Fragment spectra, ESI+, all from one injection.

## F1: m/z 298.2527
top [above 60% of base peak]: m/z 93.0572	298.2537 [C21H32N+ precursor]
mid [5-25%]: m/z 92.0494 [C6H6N+]	94.0617	95.0854 [C7H11+]	106.0650 [C7H8N+ (C14H24 lost)]	118.0649 [C8H8N+ (C13H24 lost)]	160.1118 [C11H14N+ (C10H18 lost)]	162.1274 [C11H16N+ (C10H16 lost)]	174.1275 [C12H16N+ (C9H16 lost)]	216.1744 [C15H22N+ (C6H10 lost)]	228.1747 [C16H22N+ (C5H10 lost)]	230.1903 [C16H24N+ (C5H8 lost)]
low [below 5%]: m/z 69.0700	81.0699 [C6H9+]	109.1011	123.1168	131.0726	132.0804 [C9H10N+ (C12H22 lost)]	137.1323	146.0962 [C10H12N+ (C11H20 lost)]	148.1119	161.1173	188.1432	202.1588	217.1778	242.1905 [C17H24N+ (C4H8 lost)]
Call: Likely formula C21H31N ([M+H]+, ion C21H32N+). tR 578 s.
Candidates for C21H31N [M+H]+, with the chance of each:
- CC(=CCCc1cccnc1)CCC1=C(C)CCCC1(C)C (0.17)
- CC(C)=CCCC(C)=CCCC(C)=CCCc1cccnc1 (in silico) (0.16)
- other (0.67)

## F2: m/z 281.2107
top [above 60% of base peak]: m/z 263.2000 [C17H27O2+ (H2O lost)]
high [25-60%]: m/z 95.0852 [C7H11+ (C10H18O3 lost)]	281.2106 [C17H29O3+ precursor]
mid [5-25%]: m/z 81.0697 [C6H9+]	93.0695 [C7H9+ (C10H20O3 lost)]	105.0697 [C8H9+ (C9H20O3 lost)]	107.0854 [C8H11+ (C9H18O3 lost)]	109.1004 [C8H13+ (C9H16O3 lost)]	111.0804 [C7H11O+ (C10H18O2 lost)]	119.0852 [C9H11+ (C8H18O3 lost)]	121.1009	123.1165	125.0592 [C7H9O2+ (C10H20O lost)]	133.1009 [C10H13+ (C7H16O3 lost)]	135.1163 [C10H15+ (C7H14O3 lost)]	137.1322	139.0748 [C8H11O2+ (C9H18O lost)]	147.1164 [C11H15+ (C6H14O3 lost)]	149.1321 [C11H17+ (C6H12O3 lost)]	153.0907 [C9H13O2+ (C8H16O lost)]	167.1064 [C10H15O2+ (C7H14O lost)]	181.1218 [C11H17O2+ (C6H12O lost)]	185.1169 [C10H17O3+ (C7H12 lost)]	193.1217 [C12H17O2+ (C5H12O lost)]	199.1326 [C11H19O3+ (C6H10 lost)]	207.1380 [C13H19O2+ (C4H10O lost)]	245.1899 [C17H25O+ (2 H2O lost)]	264.2037
Call: The ion is C17H29O3+. tR 539 s.

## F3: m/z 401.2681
top [above 60% of base peak]: m/z 401.2685 [C25H37O4+ precursor]
high [25-60%]: m/z 107.0854 [C8H11+]	269.2262 [C20H29+ (C5H8O4 lost)]	383.2578 [C25H35O3+ (H2O lost)]
mid [5-25%]: m/z 81.0699 [C6H9+]	93.0698 [C7H9+]	95.0854 [C7H11+]	105.0698 [C8H9+]	109.1010 [C8H13+]	119.0854 [C9H11+]	121.1009	123.1166	131.0854 [C10H11+]	133.1010 [C10H13+]	145.1007 [C11H13+]	147.1164 [C11H15+]	149.1322 [C11H17+]	159.1165 [C12H15+]	161.0596	163.1477 [C12H19+]	173.1323 [C13H17+]	177.1634	179.0700	187.1476 [C14H19+]	195.0889	201.1636 [C15H21+]	356.2585	384.2609
Call: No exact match. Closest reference: Bufalin, CC12CCC(O)CC1CCC1C2CCC2(C)C(c3ccc(=O)oc3)CCC12O ([M+H]+ 387.2530), shifted by +14.0157 (+CH2). So [M+H]+ of C25H36O4. The formula is firmer than the structure. tR 513 s.

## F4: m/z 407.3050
top [above 60% of base peak]: m/z 407.3053 [C27H39N2O+ precursor]
mid [5-25%]: m/z 95.0854 [C7H11+]	121.0755 [C7H9N2+]	122.0827	137.1321	159.0910 [C10H11N2+]	173.1067 [C11H13N2+]	174.1142	185.1070 [C12H13N2+]	202.1096	271.1801 [C17H23N2O+ (C10H16 lost)]
low [below 5%]: m/z 81.0693 [C6H9+]	109.1011 [C8H13+]	135.0908 [C8H11N2+]	144.1008	146.0833	147.0906 [C9H11N2+]	148.0983	175.1188	201.1015 [C12H13N2O+]	203.1152	204.0882	215.1165 [C13H15N2O+ (C14H24 lost)]	241.1690 [C16H21N2+ (C11H18O lost)]	243.1853 [C16H23N2+ (C11H16O lost)]	253.1689 [C17H21N2+ (C10H18O lost)]	272.1834	379.3108 [C26H39N2+ (CO lost)]
Call: Ion formula probably C27H39N2O+. tR 546 s.

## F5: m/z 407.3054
top [above 60% of base peak]: m/z 407.3053 [C27H39N2O+ precursor]
mid [5-25%]: m/z 95.0855 [C7H11+]	121.0758 [C7H9N2+]	122.0833	137.1324	146.0839	159.0914 [C10H11N2+]	173.1069 [C11H13N2+]	174.1146	185.1073 [C12H13N2+]	202.1098	271.1806 [C17H23N2O+ (C10H16 lost)]
low [below 5%]: m/z 81.0698 [C6H9+]	109.1013 [C8H13+]	135.0916 [C8H11N2+]	147.0908 [C9H11N2+]	148.0982	175.1193	186.1103	201.1020 [C12H13N2O+]	203.1149	215.1174 [C13H15N2O+ (C14H24 lost)]	241.1702 [C16H21N2+ (C11H18O lost)]	243.1854 [C16H23N2+ (C11H16O lost)]	253.1695 [C17H21N2+ (C10H18O lost)]	272.1841	379.3111 [C26H39N2+ (CO lost)]	389.2943 [C27H37N2+ (H2O lost)]
Call: Ion formula probably C27H39N2O+. tR 549 s.

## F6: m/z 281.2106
top [above 60% of base peak]: m/z 263.2001 [C17H27O2+ (H2O lost)]
high [25-60%]: m/z 95.0853 [C7H11+ (C10H18O3 lost)]	281.2109 [C17H29O3+ precursor]
mid [5-25%]: m/z 81.0697 [C6H9+]	93.0699 [C7H9+ (C10H20O3 lost)]	97.0646 [C6H9O+ (C11H20O2 lost)]	101.0597 [C5H9O2+ (C12H20O lost)]	105.0697 [C8H9+ (C9H20O3 lost)]	107.0852 [C8H11+ (C9H18O3 lost)]	109.1009 [C8H13+ (C9H16O3 lost)]	111.0804 [C7H11O+ (C10H18O2 lost)]	119.0852 [C9H11+ (C8H18O3 lost)]	121.1008	123.1163	125.0594 [C7H9O2+ (C10H20O lost)]	133.1009 [C10H13+ (C7H16O3 lost)]	135.1165 [C10H15+ (C7H14O3 lost)]	137.1321	139.0749 [C8H11O2+ (C9H18O lost)]	147.1164 [C11H15+ (C6H14O3 lost)]	149.1320 [C11H17+ (C6H12O3 lost)]	153.0905 [C9H13O2+ (C8H16O lost)]	167.1064 [C10H15O2+ (C7H14O lost)]	181.1219 [C11H17O2+ (C6H12O lost)]	185.1167 [C10H17O3+ (C7H12 lost)]	199.1324 [C11H19O3+ (C6H10 lost)]	207.1379 [C13H19O2+ (C4H10O lost)]	264.2035
Call: The ion is C17H29O3+. tR 540 s.

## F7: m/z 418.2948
top [above 60% of base peak]: m/z 95.0853 [C7H11+]	119.0851 [C9H11+]	137.1322	400.2847 [C25H38NO3+ (H2O lost)]	418.2958 [C25H40NO4+ precursor]
high [25-60%]: m/z 81.0696 [C6H9+]	109.1012 [C8H13+]	299.2372 [C21H31O+ (C4H9NO3 lost)]
mid [5-25%]: m/z 93.0696 [C7H9+]	105.0698 [C8H9+]	107.0855 [C8H11+]	120.0887	121.1006	123.1161	133.1009 [C10H13+]	135.1162 [C10H15+]	138.0545 [C7H8NO2+]	138.1356	140.0706 [C7H10NO2+]	145.1006 [C11H13+]	147.1169 [C11H15+]	149.1322 [C11H17+]	159.1165 [C12H15+]	177.1631 [C13H21+]	399.2537	401.2780	415.3022	416.2802
Call: The ion is C25H40NO4+. tR 519 s.

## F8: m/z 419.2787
top [above 60% of base peak]: m/z 419.2796 [C25H39O5+ precursor]
high [25-60%]: m/z 95.0855 [C7H11+]	111.1164 [C8H15+]	133.1008 [C10H13+]	137.1321	401.2689 [C25H37O4+ (H2O lost)]	417.3110
mid [5-25%]: m/z 81.0696 [C6H9+]	93.0695 [C7H9+]	105.0697 [C8H9+]	107.0856 [C8H11+]	109.1003 [C8H13+]	119.0851 [C9H11+]	121.1007	123.1164	127.0387 [C6H7O3+]	131.0852 [C10H11+]	135.1164 [C10H15+]	145.1008 [C11H13+]	147.1167 [C11H15+]	149.1317 [C11H17+]	173.1315 [C13H17+]	247.1326 [C15H19O3+ (C10H20O2 lost)]	269.2262 [C20H29+ (C5H10O5 lost)]	383.2574 [C25H35O3+ (2 H2O lost)]	400.2849	402.2724	417.2697
Call: The ion is C25H39O5+. tR 512 s.

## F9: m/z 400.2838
top [above 60% of base peak]: m/z 400.2840 [C25H38NO3+ precursor]
high [25-60%]: m/z 95.0853 [C7H11+]	137.1319	195.0883
mid [5-25%]: m/z 81.0697 [C6H9+]	93.0695 [C7H9+]	105.0694 [C8H9+]	107.0853 [C8H11+]	109.1008 [C8H13+]	119.0847 [C9H11+]	121.1007	123.1164	130.0494 [C5H8NO3+]	133.1007 [C10H13+]	145.1006 [C11H13+]	149.1322 [C11H17+]	177.1629 [C13H21+]	264.1585 [C15H22NO3+ (C10H16 lost)]	382.2737 [C25H36NO2+ (H2O lost)]	383.2593 [C25H35O3+ (NH3 lost)]	398.3267
low [below 5%]: m/z 131.0853 [C10H11+]	135.1162 [C10H15+]	138.1353	143.0848 [C11H11+]	159.1161 [C12H15+]	246.1480 [C15H20NO2+ (C10H18O lost)]	365.2468 [C25H33O2+ (H2O + NH3 lost)]
Call: Ion formula probably C25H38NO3+. tR 530 s.

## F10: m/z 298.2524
top [above 60% of base peak]: m/z 93.0571	298.2530 [C21H32N+ precursor]
mid [5-25%]: m/z 92.0494 [C6H6N+]	94.0615	95.0854 [C7H11+]	106.0649 [C7H8N+ (C14H24 lost)]	118.0648 [C8H8N+ (C13H24 lost)]	160.1117 [C11H14N+ (C10H18 lost)]	162.1272 [C11H16N+ (C10H16 lost)]	174.1273 [C12H16N+ (C9H16 lost)]	216.1743 [C15H22N+ (C6H10 lost)]	230.1900 [C16H24N+ (C5H8 lost)]
low [below 5%]: m/z 69.0699	81.0698 [C6H9+]	109.1011	123.1166	132.0804	137.1320	146.0959	148.1119	161.1173	188.1431	202.1586	217.1776	228.1744 [C16H22N+ (C5H10 lost)]	242.1902 [C17H24N+ (C4H8 lost)]
Call: Likely formula C21H31N ([M+H]+, ion C21H32N+). tR 576 s.
Candidates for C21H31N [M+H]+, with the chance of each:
- CC(=CCCc1cccnc1)CCC1=C(C)CCCC1(C)C (0.17)
- CC(C)=CCCC(C)=CCCC(C)=CCCc1cccnc1 (in silico) (0.16)
- other (0.67)

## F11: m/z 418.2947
top [above 60% of base peak]: m/z 95.0855 [C7H11+]	119.0854 [C9H11+]	137.1323	400.2855 [C25H38NO3+ (H2O lost)]	418.2964 [C25H40NO4+ precursor]
high [25-60%]: m/z 81.0698 [C6H9+]	109.1006 [C8H13+]	133.1011 [C10H13+]	299.2374 [C21H31O+ (C4H9NO3 lost)]	401.2748	416.2794
mid [5-25%]: m/z 91.0540 [C7H7+]	93.0696 [C7H9+]	105.0695 [C8H9+]	107.0854 [C8H11+]	120.0889	121.1010	123.1165	131.0851 [C10H11+]	135.1169 [C10H15+]	138.0548 [C7H8NO2+]	138.1355	145.1008 [C11H13+]	149.1319 [C11H17+]	177.1640 [C13H21+]	383.2591 [C25H35O3+ (H2O + NH3 lost)]	398.2697	402.2742
Call: The ion is C25H40NO4+. tR 517 s.

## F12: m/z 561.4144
top [above 60% of base peak]: m/z 263.2002 [C17H27O2+]
high [25-60%]: m/z 137.1322	281.2107 [C17H29O3+]
mid [5-25%]: m/z 81.0697 [C6H9+]	95.0854 [C7H11+]	107.0854 [C8H11+]	109.1010 [C8H13+]	121.1011	123.1167	125.0594 [C7H9O2+]	135.1165 [C10H15+]	149.1324 [C11H17+]	153.0908 [C9H13O2+]	167.1065 [C10H15O2+]	181.1221 [C11H17O2+]	207.1377 [C13H19O2+]	245.1898 [C17H25O+]	264.2040	282.2148
low [below 5%]: m/z 93.0698	113.0592	133.1006	143.0698	147.1164 [C11H15+]	163.1114	183.1016 [C10H15O3+]	193.1221 [C12H17O2+]	203.1785
Call: The ion is C34H57O6+. tR 544 s.

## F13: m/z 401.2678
top [above 60% of base peak]: m/z 401.2682 [C25H37O4+ precursor]
high [25-60%]: m/z 95.0853 [C7H11+]	107.0853 [C8H11+]	269.2260 [C20H29+ (C5H8O4 lost)]	383.2576 [C25H35O3+ (H2O lost)]
mid [5-25%]: m/z 81.0696 [C6H9+]	91.0541 [C7H7+]	93.0698 [C7H9+]	105.0697 [C8H9+]	109.1009 [C8H13+]	119.0854 [C9H11+]	121.1009	123.1168	131.0854 [C10H11+]	133.1010 [C10H13+]	135.1164 [C10H15+]	145.1008 [C11H13+]	147.1164 [C11H15+]	149.1322 [C11H17+]	159.1166 [C12H15+]	163.1475 [C12H19+]	173.1319 [C13H17+]	177.1635 [C13H21+]	179.0700 [C10H11O3+]	187.1477 [C14H19+]	199.1472 [C15H19+]	201.1634 [C15H21+]	384.2608
Call: The ion is C25H37O4+. Class: Prenol lipids. tR 511 s.

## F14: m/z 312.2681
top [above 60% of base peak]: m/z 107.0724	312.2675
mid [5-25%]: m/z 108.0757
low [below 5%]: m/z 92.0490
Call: The ion is C22H34N+. tR 522 s.

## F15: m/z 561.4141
top [above 60% of base peak]: m/z 263.2001 [C17H27O2+]	281.2107 [C17H29O3+]
mid [5-25%]: m/z 95.0855 [C7H11+]	107.0850 [C8H11+]	109.1010 [C8H13+]	121.1008	123.1166	125.0595 [C7H9O2+]	135.1166 [C10H15+]	137.1321	149.1322 [C11H17+]	153.0905 [C9H13O2+]	167.1061 [C10H15O2+]	181.1221 [C11H17O2+]	207.1375 [C13H19O2+]	264.2037	282.2143
low [below 5%]: m/z 81.0697	93.0698	147.1165	151.1475	179.1063	183.1012 [C10H15O3+]	189.1268	193.1220 [C12H17O2+]	199.1327	203.1790	245.1897 [C17H25O+]
Call: The ion is C34H57O6+. tR 541 s.

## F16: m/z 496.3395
top [above 60% of base peak]: m/z 184.0730 [C5H15NO4P+]
high [25-60%]: m/z 496.3394 [C24H51NO7P+ precursor]
mid [5-25%]: m/z 72.0806 [C4H10N+]	86.0963 [C5H12N+]	95.0855 [C7H11+]	104.1069 [C5H14NO+]	124.9993 [C2H6O4P+]	137.1318	185.0765	325.2734 [C20H37O3+ (C4H14NO4P lost)]	494.3247
low [below 5%]: m/z 81.0697 [C6H9+]	109.1009	114.1023	123.1162	170.0575	249.1487	263.1645	326.2766	343.2009
Call: LPC 16:0, C24H50NO7P, [M+H]+; lysophosphatidylcholine by its class-specific fragments. tR 570 s.

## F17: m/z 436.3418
top [above 60% of base peak]: m/z 436.3423 [C26H46NO4+ precursor]
mid [5-25%]: m/z 95.0856 [C7H11+]	137.1326	142.0865 [C7H12NO2+]
low [below 5%]: m/z 81.0697 [C6H9+]	88.0398 [C3H6NO2+]	93.0701 [C7H9+]	105.0702 [C8H9+]	107.0851 [C8H11+]	109.1010 [C8H13+]	113.0962 [C7H13O+]	119.0862 [C9H11+]	123.1166	124.0751 [C7H10NO+]	133.1006 [C10H13+]	135.1172 [C10H15+]	400.3222 [C26H42NO2+ (2 H2O lost)]	418.3314 [C26H44NO3+ (H2O lost)]	434.3050
Call: Likely formula C26H45NO4 ([M+H]+, ion C26H46NO4+). tR 585 s.

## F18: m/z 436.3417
top [above 60% of base peak]: m/z 436.3425 [C26H46NO4+ precursor]
mid [5-25%]: m/z 81.0697 [C6H9+]	95.0852 [C7H11+]	137.1319	142.0858 [C7H12NO2+]	418.3312 [C26H44NO3+ (H2O lost)]
low [below 5%]: m/z 88.0395 [C3H6NO2+]	93.0703 [C7H9+]	105.0702 [C8H9+]	107.0854 [C8H11+]	109.1010 [C8H13+]	113.0955 [C7H13O+]	119.0849 [C9H11+]	121.1010	124.0750 [C7H10NO+]	133.1008 [C10H13+]	147.1171 [C11H15+]	306.2447 [C19H32NO2+ (C7H14O2 lost)]	400.3214 [C26H42NO2+ (2 H2O lost)]	434.3168
Call: Likely formula C26H45NO4 ([M+H]+, ion C26H46NO4+). tR 582 s.

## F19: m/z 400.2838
top [above 60% of base peak]: m/z 400.2836 [C25H38NO3+ precursor]
high [25-60%]: m/z 95.0852 [C7H11+]	137.1319	195.0883
mid [5-25%]: m/z 81.0696 [C6H9+]	93.0696 [C7H9+]	105.0697 [C8H9+]	107.0852 [C8H11+]	109.1007 [C8H13+]	119.0851 [C9H11+]	121.1007	123.1164	130.0493 [C5H8NO3+]	133.1005 [C10H13+]	143.0849 [C11H11+]	145.1005 [C11H13+]	149.1318 [C11H17+]	177.1633 [C13H21+]	246.1484 [C15H20NO2+ (C10H18O lost)]	264.1589 [C15H22NO3+ (C10H16 lost)]	382.2729 [C25H36NO2+ (H2O lost)]	383.2615	398.3265
low [below 5%]: m/z 131.0852 [C10H11+]	135.1165 [C10H15+]	138.0544 [C7H8NO2+]	138.1352	159.1162 [C12H15+]
Call: Ion formula probably C25H38NO3+. tR 532 s.

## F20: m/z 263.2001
top [above 60% of base peak]: m/z 263.2004 [C17H27O2+ precursor]
mid [5-25%]: m/z 81.0698 [C6H9+ (C11H18O2 lost)]	91.0540 [C7H7+ (C10H20O2 lost)]	93.0700 [C7H9+ (C10H18O2 lost)]	95.0852 [C7H11+ (C10H16O2 lost)]	105.0696 [C8H9+ (C9H18O2 lost)]	107.0852 [C8H11+ (C9H16O2 lost)]	109.1009 [C8H13+ (C9H14O2 lost)]	119.0853 [C9H11+ (C8H16O2 lost)]	121.1010	123.1169	133.1009 [C10H13+ (C7H14O2 lost)]	135.1164 [C10H15+ (C7H12O2 lost)]	147.1165 [C11H15+ (C6H12O2 lost)]	149.1321 [C11H17+ (C6H10O2 lost)]	153.0912 [C9H13O2+ (C8H14 lost)]	161.1325 [C12H17+ (C5H10O2 lost)]	167.1068 [C10H15O2+ (C7H12 lost)]	181.1220 [C11H17O2+ (C6H10 lost)]	193.1225 [C12H17O2+ (C5H10 lost)]	203.1796 [C15H23+ (C2H4O2 lost)]	207.1380 [C13H19O2+ (C4H8 lost)]	245.1899 [C17H25O+ (H2O lost)]
low [below 5%]: m/z 79.0540 [C6H7+ (C11H20O2 lost)]	135.0810 [C9H11O+ (C8H16O lost)]	161.0946	179.1074 [C11H15O2+ (C6H12 lost)]	189.1272 [C13H17O+ (C4H10O lost)]
Call: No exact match. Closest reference: FA 18:3;O ([M+H-H2O]+ 277.2162), shifted by -14.0157 (-CH2). That gives C17H27O2+. Treat the relationship as a lead only. May be an in-source fragment of F15. tR 541 s.

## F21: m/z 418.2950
top [above 60% of base peak]: m/z 95.0855 [C7H11+]	137.1322	400.2846 [C25H38NO3+ (H2O lost)]	401.2702 [C25H37O4+ (NH3 lost)]	418.2957 [C25H40NO4+ precursor]
high [25-60%]: m/z 81.0698 [C6H9+]	119.0851 [C9H11+]	133.1010 [C10H13+]	299.2370 [C21H31O+ (C4H9NO3 lost)]	416.2784
mid [5-25%]: m/z 93.0696 [C7H9+]	105.0693 [C8H9+]	107.0852 [C8H11+]	109.1011 [C8H13+]	111.1166 [C8H15+]	120.0889	121.1008	123.1163	131.0853 [C10H11+]	135.1165 [C10H15+]	138.0548 [C7H8NO2+]	140.0703 [C7H10NO2+]	147.1165 [C11H15+]	149.1319 [C11H17+]	163.1472 [C12H19+]	177.1636 [C13H21+]	383.2579 [C25H35O3+ (H2O + NH3 lost)]	402.2730
Call: The ion is C25H40NO4+. tR 515 s.

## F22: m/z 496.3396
top [above 60% of base peak]: m/z 184.0729 [C5H15NO4P+]
high [25-60%]: m/z 496.3402 [C24H51NO7P+ precursor]
mid [5-25%]: m/z 72.0807 [C4H10N+]	86.0963 [C5H12N+]	95.0853 [C7H11+]	104.1069 [C5H14NO+]	124.9999 [C2H6O4P+]	137.1322	185.0759	325.2744 [C20H37O3+ (C4H14NO4P lost)]	494.3250
low [below 5%]: m/z 81.0698	109.1006	114.1022	121.1011	123.1166	170.0571	326.2765	343.2012	493.3091
Call: [M+H]+ of LPC 16:0, C24H50NO7P (rule-based lipid annotation). tR 568 s.

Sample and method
Species: Dictyonella (sponge)
Extract: dichloromethane-methanol (1:1)
Method: C18 reversed phase, positive ESI, Bruker ImpactII Qq-TOF
Material: frozen sponge tissue
Setting: Solomon Islands
Project: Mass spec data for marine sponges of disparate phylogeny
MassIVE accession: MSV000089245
